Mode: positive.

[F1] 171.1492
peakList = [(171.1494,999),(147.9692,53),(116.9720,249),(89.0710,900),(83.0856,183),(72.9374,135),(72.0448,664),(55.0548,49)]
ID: Likely formula C9H18N2O ([M+H]+, ion C9H19N2O+). Retention time: 11.2 min.
Peaks: 171.1494 C9H19N2O+ precursor; 89.0710 C3H9N2O+ (loss of C6H10); 83.0856 C6H11+ (loss of C3H8N2O); 72.0448 C3H6NO+ (loss of C6H13N); 55.0548 C4H7+
Candidates for C9H18N2O [M+H]+, with the chance of each: 3-Cyclohexyl-1,1-dimethylurea, CN(C)C(=O)NC1CCCCC1 29%; something else 71%

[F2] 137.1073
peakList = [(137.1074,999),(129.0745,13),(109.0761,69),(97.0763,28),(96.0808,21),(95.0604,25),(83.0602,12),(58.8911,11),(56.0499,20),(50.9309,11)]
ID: Composition C8H13N2+; not identified further. Retention time: 4.9 min.
Peaks: 137.1074 C8H13N2+ precursor; 109.0761 C6H9N2+ (loss of C2H4); 97.0763 C5H9N2+ (loss of C3H4); 96.0808 C6H10N+ (loss of C2H3N); 95.0604 C5H7N2+ (loss of C3H6); 83.0602 C4H7N2+ (loss of C4H6); 56.0499 C3H6N+ (loss of C5H7N)
Candidates for C8H12N2 [M+H]+, with the chance of each: 2-ethyl-3,5-dimethylpyrazine, CCc1ncc(C)nc1C 22%; 2,3,5,6-Tetramethylpyrazine, Cc1nc(C)c(C)nc1C 9%; something else 69%

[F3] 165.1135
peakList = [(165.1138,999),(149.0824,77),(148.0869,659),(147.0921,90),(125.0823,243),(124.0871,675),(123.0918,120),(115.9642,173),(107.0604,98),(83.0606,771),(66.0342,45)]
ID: Composition C8H13N4+; not identified further. Retention time: 5.1 min.
Peaks: 165.1138 C8H13N4+ precursor; 149.0824 C7H9N4+ (loss of CH4); 148.0869 C8H10N3+ (loss of NH3); 125.0823 C5H9N4+ (loss of C3H4); 124.0871 C6H10N3+ (loss of C2H3N); 123.0918 C7H11N2+ (loss of CH2N2); 107.0604 C6H7N2+ (loss of C2H6N2); 83.0606 C4H7N2+ (loss of C4H6N2); 66.0342 C4H4N+ (loss of C4H9N3)

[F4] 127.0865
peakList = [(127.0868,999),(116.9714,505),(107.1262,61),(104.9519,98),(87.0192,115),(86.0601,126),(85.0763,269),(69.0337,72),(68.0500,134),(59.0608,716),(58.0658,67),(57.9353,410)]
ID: Likely formula C6H10N2O ([M+H]+, ion C6H11N2O+). Retention time: 5.3 min.
Peaks: 127.0868 C6H11N2O+ precursor; 86.0601 C4H8NO+ (loss of C2H3N); 85.0763 C4H9N2+ (loss of C2H2O); 69.0337 C4H5O+ (loss of C2H6N2); 68.0500 C4H6N+ (loss of C2H5NO); 59.0608 C2H7N2+ (loss of C4H4O); 58.0658 C3H8N+ (loss of C3H3NO)
Candidates for C6H10N2O [M+H]+, with the chance of each: 2,4-dimethyl-4,5-dihydro-1H-pyrimidin-6-one, CC1=NC(C)CC(=O)N1 31%; 2-methyl-1,4,5,6-tetrahydro-1,3-diazepin-7-one, CC1=NCCCC(=O)N1 3%; something else 66%

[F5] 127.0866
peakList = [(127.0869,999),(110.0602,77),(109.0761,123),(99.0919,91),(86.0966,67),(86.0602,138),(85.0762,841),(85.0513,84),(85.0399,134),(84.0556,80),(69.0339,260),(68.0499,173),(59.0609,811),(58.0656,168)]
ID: Composition C6H11N2O+; not identified further. Retention time: 5.8 min.
Peaks: 127.0869 C6H11N2O+ precursor; 110.0602 C6H8NO+ (loss of NH3); 109.0761 C6H9N2+ (loss of H2O); 99.0919 C5H11N2+ (loss of CO); 86.0602 C4H8NO+ (loss of C2H3N); 85.0762 C4H9N2+ (loss of C2H2O); 85.0399 C3H5N2O+ (loss of C3H6); 69.0339 C4H5O+ (loss of C2H6N2); 68.0499 C4H6N+ (loss of C2H5NO); 59.0609 C2H7N2+ (loss of C4H4O); 58.0656 C3H8N+ (loss of C3H3NO)

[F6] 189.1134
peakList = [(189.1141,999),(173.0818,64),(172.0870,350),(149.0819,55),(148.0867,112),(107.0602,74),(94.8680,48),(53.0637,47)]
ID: Composition C10H13N4+; not identified further. Retention time: 4.6 min.
Peaks: 189.1141 C10H13N4+ precursor; 173.0818 C9H9N4+ (loss of CH4); 172.0870 C10H10N3+ (loss of NH3); 149.0819 C7H9N4+ (loss of C3H4); 148.0867 C8H10N3+ (loss of C2H3N); 107.0602 C6H7N2+ (loss of C4H6N2)

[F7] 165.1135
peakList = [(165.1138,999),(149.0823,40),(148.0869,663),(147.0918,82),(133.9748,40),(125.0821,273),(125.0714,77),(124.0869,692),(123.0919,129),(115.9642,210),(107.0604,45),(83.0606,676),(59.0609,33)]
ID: Composition C8H13N4+; not identified further. Retention time: 5.6 min.
Peaks: 165.1138 C8H13N4+ precursor; 149.0823 C7H9N4+ (loss of CH4); 148.0869 C8H10N3+ (loss of NH3); 125.0821 C5H9N4+ (loss of C3H4); 124.0869 C6H10N3+ (loss of C2H3N); 123.0919 C7H11N2+ (loss of CH2N2); 107.0604 C6H7N2+ (loss of C2H6N2); 83.0606 C4H7N2+ (loss of C4H6N2); 59.0609 C2H7N2+

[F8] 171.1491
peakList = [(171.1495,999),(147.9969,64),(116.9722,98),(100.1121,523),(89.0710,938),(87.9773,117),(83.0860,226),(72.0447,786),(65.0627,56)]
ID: Likely formula C9H18N2O ([M+H]+, ion C9H19N2O+). Retention time: 4.7 min.
Peaks: 171.1495 C9H19N2O+ precursor; 100.1121 C6H14N+ (loss of C3H5NO); 89.0710 C3H9N2O+ (loss of C6H10); 83.0860 C6H11+ (loss of C3H8N2O); 72.0447 C3H6NO+ (loss of C6H13N)

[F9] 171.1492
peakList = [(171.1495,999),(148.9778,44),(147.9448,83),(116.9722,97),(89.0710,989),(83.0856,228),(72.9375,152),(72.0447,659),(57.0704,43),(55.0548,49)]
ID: Likely formula C9H18N2O ([M+H]+, ion C9H19N2O+). Retention time: 10.7 min.
Peaks: 171.1495 C9H19N2O+ precursor; 89.0710 C3H9N2O+ (loss of C6H10); 83.0856 C6H11+ (loss of C3H8N2O); 72.0447 C3H6NO+ (loss of C6H13N); 57.0704 C4H9+; 55.0548 C4H7+
Candidates for C9H18N2O [M+H]+, with the chance of each: 3-Cyclohexyl-1,1-dimethylurea, CN(C)C(=O)NC1CCCCC1 29%; something else 71%

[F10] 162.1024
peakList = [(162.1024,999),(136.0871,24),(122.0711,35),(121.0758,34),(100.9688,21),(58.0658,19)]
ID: Composition C9H12N3+; not identified further. Retention time: 5.2 min.
Peaks: 162.1024 C9H12N3+ precursor; 136.0871 C7H10N3+ (loss of C2H2); 122.0711 C6H8N3+ (loss of C3H4); 121.0758 C7H9N2+ (loss of C2H3N); 58.0658 C3H8N+

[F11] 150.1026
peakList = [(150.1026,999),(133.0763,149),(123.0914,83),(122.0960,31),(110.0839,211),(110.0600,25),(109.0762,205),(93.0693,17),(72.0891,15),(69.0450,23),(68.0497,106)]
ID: Composition C8H12N3+; not identified further. Retention time: 5.2 min.
Peaks: 150.1026 C8H12N3+ precursor; 133.0763 C8H9N2+ (loss of NH3); 123.0914 C7H11N2+ (loss of HCN); 109.0762 C6H9N2+ (loss of C2H3N); 93.0693 C7H9+ (loss of CH3N3); 69.0450 C3H5N2+ (loss of C5H7N); 68.0497 C4H6N+ (loss of C4H6N2)

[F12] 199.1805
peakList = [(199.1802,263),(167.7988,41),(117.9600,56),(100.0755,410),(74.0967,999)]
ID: Likely formula C11H22N2O ([M+H]+, ion C11H23N2O+). Retention time: 11.0 min.
Peaks: 199.1802 C11H23N2O+ precursor; 100.0755 C5H10NO+ (loss of C6H13N); 74.0967 C4H12N+
Candidates for C11H22N2O [M+H]+, with the chance of each: 3-cyclohexyl-1,1-diethylurea, CCN(CC)C(=O)NC1CCCCC1 14%; something else 86%

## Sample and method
Instrument: Q Exactive
Sample: run type: blank
Title: ABX 3D Mouse Plates 22-28
Tags: 3DMouse
